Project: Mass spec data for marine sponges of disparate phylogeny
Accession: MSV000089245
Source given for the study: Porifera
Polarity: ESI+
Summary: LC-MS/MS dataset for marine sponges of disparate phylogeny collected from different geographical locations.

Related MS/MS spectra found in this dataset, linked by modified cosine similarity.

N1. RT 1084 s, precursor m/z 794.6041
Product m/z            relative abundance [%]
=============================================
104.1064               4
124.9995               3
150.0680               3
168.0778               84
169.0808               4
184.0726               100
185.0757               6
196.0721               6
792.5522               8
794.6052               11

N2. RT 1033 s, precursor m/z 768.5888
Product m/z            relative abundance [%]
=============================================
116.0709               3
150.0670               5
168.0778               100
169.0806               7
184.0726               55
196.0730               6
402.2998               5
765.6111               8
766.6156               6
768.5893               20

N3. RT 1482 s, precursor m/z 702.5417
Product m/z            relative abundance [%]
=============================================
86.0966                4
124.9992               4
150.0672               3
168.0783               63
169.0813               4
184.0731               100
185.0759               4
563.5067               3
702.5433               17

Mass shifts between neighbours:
N1 - N3: 92.0623 (+C7H8)
N1 - N2: 26.0153 (+C2H2)

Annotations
N1: [M+H]+ of PC O-38:5, C46H84NO7P (rule-based lipid annotation). Only the total of carbons and double bonds is known.
N3: Ion formula C39H77NO7P+; adduct and structure open.
N2: Level 3: PC O-36:4 | C44H82NO7P | [M+H]+. Sum composition; the individual chains are not resolved.
